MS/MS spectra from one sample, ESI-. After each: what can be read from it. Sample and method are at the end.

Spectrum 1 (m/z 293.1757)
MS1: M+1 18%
# MINOR (≤ 10 %)
152.115; 218.093; 237.109
# MODERATE (10–40 %)
192.116 [C12H16O2-•]; 222.159
# MAJOR (> 40 %)
220.147 [C14H20O2-•]; 221.154 [C14H21O2- (loss of C3H4O2)]; 236.106 [C13H16O4-•]
-> Composition C17H25O4-; not identified further. Eluted at 5.5 min.

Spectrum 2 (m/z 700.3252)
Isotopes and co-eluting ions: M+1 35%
# MODERATE (10–40 %)
126.903; 253.089; 255.234 [C16H31O2-]; 305.007; 456.275; 476.271; 496.259; 496.284; 516.289; 641.565; 641.583; 642.574
# MAJOR (> 40 %)
312.291; 313.296
-> Formula only (level 4): C37H44FN7O6, [M-H]-. Eluted at 9.2 min.

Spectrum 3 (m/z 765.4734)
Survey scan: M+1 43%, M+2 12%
# MINOR (≤ 10 %)
126.905; 152.996 [C3H6O5P-]; 254.224; 275.060; 301.216 [C20H29O2-]; 302.224; 393.943; 437.209 [C23H34O6P-]; 529.234; 530.263; 763.471
# MODERATE (10–40 %)
253.217 [C16H29O2-]; 529.259 [C26H42O9P-]
# MAJOR (> 40 %)
765.473
-> Level 3: PG 16:1_20:5 | C42H71O10P | [M-H]-. Eluted at 9.5 min.

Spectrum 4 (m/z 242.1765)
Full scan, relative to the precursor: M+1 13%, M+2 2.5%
# MODERATE (10–40 %)
112.985; 181.159 [C12H21O- (loss of CH3NO2)]; 226.154; 242.175 [C13H24NO3- (precursor)]
# MAJOR (> 40 %)
225.149 [C13H21O3- (loss of NH3)]
-> Likely formula C13H25NO3 ([M-H]-, ion C13H24NO3-). Class: Fatty Acyls. Eluted at 9.6 min.
Ranked candidates for C13H25NO3 [M-H]-: 13-amino-13-oxotridecanoic acid, NC(=O)CCCCCCCCCCCC(=O)O (in silico), p=0.18; something else, p=0.82

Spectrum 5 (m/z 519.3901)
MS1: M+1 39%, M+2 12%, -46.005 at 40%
# MINOR (≤ 10 %)
262.140; 329.286
# MODERATE (10–40 %)
474.388
# MAJOR (> 40 %)
473.386 [C27H53O6- (loss of CH2O2)]
-> Composition C28H55O8-; not identified further. Eluted at 10.3 min.

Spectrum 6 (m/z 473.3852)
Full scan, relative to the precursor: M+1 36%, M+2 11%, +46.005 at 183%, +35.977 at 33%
# MINOR (≤ 10 %)
143.108 [C8H15O2-]; 145.065 [C10H9O-]; 387.277 [C21H39O6- (loss of C6H14)]; 457.354 [C26H49O6- (loss of CH4)]
# MAJOR (> 40 %)
473.385 [C27H53O6- (precursor)]
-> Composition C27H53O6-; not identified further. Eluted at 10.6 min.

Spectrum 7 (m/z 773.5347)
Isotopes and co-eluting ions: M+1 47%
# MINOR (≤ 10 %)
152.997 [C3H6O5P-]; 363.323
# MODERATE (10–40 %)
126.905; 281.250 [C18H33O2-]; 771.543
# MAJOR (> 40 %)
773.537 [C42H78O10P- (precursor)]
-> Level 3: PG 18:1_18:1 | C42H79O10P | [M-H]-. Eluted at 10.9 min.

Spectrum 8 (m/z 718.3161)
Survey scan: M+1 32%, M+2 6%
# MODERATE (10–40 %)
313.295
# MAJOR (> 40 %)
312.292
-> Ion C38H43F3N7O2S-; neutral C38H44F3N7O2S, RDBE 19; structure open. Eluted at 11.1 min.

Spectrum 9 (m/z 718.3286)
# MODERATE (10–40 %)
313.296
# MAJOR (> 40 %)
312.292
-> Ion C36H42F2N9O5-; neutral C36H43F2N9O5, RDBE 19; structure open. Eluted at 11.1 min.

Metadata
Species: Asparagopsis taxiformis
MS platform: Bruker timsTOF
Sample metadata: time: Spring; sampling year: 2023; material: gametophyte thalli; month: 4
Dataset: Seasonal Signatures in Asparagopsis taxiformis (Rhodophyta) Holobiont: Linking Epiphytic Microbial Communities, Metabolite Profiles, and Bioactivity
